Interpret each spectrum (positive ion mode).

spec = Spectrum(spectrum="S1", precursorCharge="1+", precursorMz=337.1645, ms2=[(171.1171, 48, "C13H15+"), (231.1382, 59, "C15H19O2+"), (235.1333, 53, "C14H19O3+"), (245.1537, 62, "C16H21O2+ loss of C2H4O4"), (259.1328, 54, "C16H19O3+ loss of C2H6O3"), (273.1491, 90, "C17H21O3+ loss of CH2O2 + H2O"), (291.1595, 76, "C17H23O4+ loss of CH2O2"), (301.1437, 55, "C18H21O4+ loss of 2 H2O"), (319.1545, 100, "C18H23O5+ loss of H2O"), (337.1642, 91, "C18H25O6+ (precursor)")])
Assignment: The ion is C18H25O6+. Retention time: 427 s.

spec = Spectrum(spectrum="S2", precursorCharge="1+", precursorMz=333.1696, ms2=[(171.1170, 42, "C13H15+"), (173.1326, 55, "C13H17+"), (185.1327, 50, "C14H17+"), (227.1795, 38, "C17H23+"), (241.1586, 40, "C17H21O+ loss of C2H4O4"), (243.1744, 64, "C17H23O+ loss of C2H2O4"), (269.1539, 43, "C18H21O2+ loss of CH2O2 + H2O"), (287.1645, 61, "C18H23O3+ loss of CH2O2"), (315.1594, 75, "C19H23O4+ loss of H2O"), (333.1698, 100, "C19H25O5+ (precursor)")])
Assignment: The ion is C19H25O5+. Retention time: 424 s.

spec = Spectrum(spectrum="S3", precursorCharge="1+", precursorMz=260.2220, ms2=[(76.0400, 11, "C2H6NO2+"), (83.0862, 19, "C6H11+"), (88.0400, 26, "C3H6NO2+"), (97.1017, 23, "C7H13+"), (111.1170, 9, "C8H15+"), (179.1431, 8, "C12H19O+ loss of C2H11NO2"), (196.2062, 8, "C13H26N+ loss of CH2O2 + H2O"), (242.2116, 100, "C14H28NO2+ loss of H2O"), (243.1588, 7), (260.2226, 27, "C14H30NO3+ (precursor)")])
Assignment: Likely formula C14H29NO3 ([M+H]+, ion C14H30NO3+). Likely class: Carboxylic acids and derivatives. Retention time: 426 s.
Ranked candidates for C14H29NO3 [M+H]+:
2-(2-hydroxydodecylamino)acetic acid, CCCCCCCCCCC(O)CNCC(=O)O: 0.20
none of these: 0.80

spec = Spectrum(spectrum="S4", precursorCharge="1+", precursorMz=482.2384, ms2=[(107.0857, 35, "C8H11+"), (119.0858, 37, "C9H11+"), (133.1016, 31, "C10H13+"), (186.1128, 78, "C9H16NO3+"), (383.1816, 32), (387.1798, 35), (401.1974, 56, "C23H29O6+ loss of CH7NO3"), (419.2074, 44, "C23H31O7+ loss of CH5NO2"), (429.1852, 61), (447.2034, 100, "C24H31O8+ loss of H2O + NH3")])
Assignment: The ion is C24H36NO9+. Retention time: 424 s.

spec = Spectrum(spectrum="S5", precursorCharge="1+", precursorMz=354.1908, ms2=[(231.1380, 25, "C15H19O2+"), (245.1538, 45, "C16H21O2+"), (255.1377, 19), (259.1334, 22, "C16H19O3+ loss of C2H9NO3"), (273.1491, 57, "C17H21O3+ loss of CH7NO3"), (291.1595, 60, "C17H23O4+ loss of CH5NO2"), (301.1439, 48, "C18H21O4+ loss of 2 H2O + NH3"), (319.1545, 100, "C18H23O5+ loss of H2O + NH3"), (319.1908, 28), (337.1649, 98, "C18H25O6+ loss of NH3")])
Assignment: Likely formula C18H24O6 ([M+NH4]+, ion C18H28NO6+). Retention time: 425 s.

spec = Spectrum(spectrum="S6", precursorCharge="1+", precursorMz=363.1801, ms2=[(253.1590, 23, "C18H21O+"), (257.1538, 30, "C17H21O2+"), (271.1696, 29, "C18H23O2+ loss of C2H4O4"), (281.1541, 29, "C19H21O2+ loss of CH6O4"), (285.1488, 23, "C18H21O3+ loss of C2H6O3"), (299.1645, 51, "C19H23O3+ loss of CH2O2 + H2O"), (317.1751, 41, "C19H25O4+ loss of CH2O2"), (327.1595, 49, "C20H23O4+ loss of 2 H2O"), (345.1700, 68, "C20H25O5+ loss of H2O"), (363.1801, 100, "C20H27O6+ (precursor)")])
Assignment: The ion is C20H27O6+. Retention time: 427 s.

spec = Spectrum(spectrum="S7", precursorCharge="1+", precursorMz=351.1802, ms2=[(119.0857, 42, "C9H11+"), (245.1537, 46, "C16H21O2+"), (259.1692, 41, "C17H23O2+ loss of C2H4O4"), (269.1539, 47, "C18H21O2+ loss of CH6O4"), (273.1487, 49, "C17H21O3+ loss of C2H6O3"), (287.1619, 80), (305.1754, 46, "C18H25O4+ loss of CH2O2"), (315.1594, 80, "C19H23O4+ loss of 2 H2O"), (333.1699, 100, "C19H25O5+ loss of H2O"), (351.1820, 71, "C19H27O6+ (precursor)")])
Assignment: Likely formula C19H26O6 ([M+H]+, ion C19H27O6+). Retention time: 422 s.

spec = Spectrum(spectrum="S8", precursorCharge="1+", precursorMz=452.2274, ms2=[(311.1643, 34, "C20H23O3+"), (325.1801, 32, "C21H25O3+"), (339.1596, 30, "C21H23O4+"), (353.1745, 40), (357.1696, 32), (371.1853, 65, "C22H27O5+ loss of CH7NO3"), (389.1977, 49, "C22H29O6+ loss of CH5NO2"), (399.1764, 65), (417.1919, 100, "C23H29O7+ loss of H2O + NH3"), (435.2035, 68, "C23H31O8+ loss of NH3")])
Assignment: Likely formula C23H30O8 ([M+NH4]+, ion C23H34NO8+). Retention time: 424 s.

spec = Spectrum(spectrum="S9", precursorCharge="1+", precursorMz=380.2064, ms2=[(271.1693, 26, "C18H23O2+"), (281.1541, 22, "C19H21O2+ loss of CH9NO4"), (299.1645, 55, "C19H23O3+ loss of CH7NO3"), (317.1387, 19, "C18H21O5+ loss of C2H9NO"), (317.1750, 60, "C19H25O4+ loss of CH5NO2"), (327.1591, 47, "C20H23O4+ loss of 2 H2O + NH3"), (345.1329, 27), (345.1700, 100, "C20H25O5+ loss of H2O + NH3"), (363.1424, 31), (363.1808, 98, "C20H27O6+ loss of NH3")])
Assignment: Likely formula C20H26O6 ([M+NH4]+, ion C20H30NO6+). Retention time: 421 s.

spec = Spectrum(spectrum="S10", precursorCharge="1+", precursorMz=305.1746, ms2=[(145.1012, 100, "C11H13+"), (157.1012, 16, "C12H13+"), (191.1065, 21, "C12H15O2+"), (241.1580, 17), (245.1539, 18, "C16H21O2+ loss of C2H4O2"), (259.1696, 24, "C17H23O2+ loss of CH2O2"), (269.1540, 17, "C18H21O2+ loss of 2 H2O"), (287.1284, 19), (287.1645, 44, "C18H23O3+ loss of H2O"), (305.1753, 84, "C18H25O4+ (precursor)")])
Assignment: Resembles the [M+H]+ spectrum of parthenolide (C=C1C(=O)OC2C1CCC(C)=CCCC1(C)OC21, m/z 249.1485); the precursor differs by +C3H4O. 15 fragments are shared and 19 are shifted. Formula C18H24O4, [M+H]+. The link is tentative. Retention time: 427 s.

spec = Spectrum(spectrum="S11", precursorCharge="1+", precursorMz=349.1646, ms2=[(243.1375, 33), (257.1540, 32, "C17H21O2+ loss of C2H4O4"), (285.1489, 49, "C18H21O3+ loss of CH2O2 + H2O"), (285.1852, 32), (303.1591, 53, "C18H23O4+ loss of CH2O2"), (313.1431, 30), (313.1801, 33), (331.1541, 66, "C19H23O5+ loss of H2O"), (331.1907, 42), (349.1640, 100, "C19H25O6+ (precursor)")])
Assignment: The ion is C19H25O6+. Retention time: 427 s.

spec = Spectrum(spectrum="S12", precursorCharge="1+", precursorMz=424.2328, ms2=[(325.1803, 41, "C21H25O3+ loss of CH9NO4"), (343.1541, 48, "C20H23O5+ loss of C2H11NO2"), (343.1914, 59, "C21H27O4+ loss of CH7NO3"), (361.1641, 48), (361.2025, 39, "C21H29O5+ loss of CH5NO2"), (371.1857, 71, "C22H27O5+ loss of 2 H2O + NH3"), (389.1582, 84), (389.1972, 100, "C22H29O6+ loss of H2O + NH3"), (407.1642, 79), (407.2101, 38)])
Assignment: Likely formula C22H30O7 ([M+NH4]+, ion C22H34NO7+). Retention time: 423 s.

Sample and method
Source given for the study: environmental samples
Instrument: Q Exactive
Preparation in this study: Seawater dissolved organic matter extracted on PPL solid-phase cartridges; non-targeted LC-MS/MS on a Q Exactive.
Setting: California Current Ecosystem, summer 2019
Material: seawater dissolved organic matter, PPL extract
Extract: PPL solid-phase extraction
Data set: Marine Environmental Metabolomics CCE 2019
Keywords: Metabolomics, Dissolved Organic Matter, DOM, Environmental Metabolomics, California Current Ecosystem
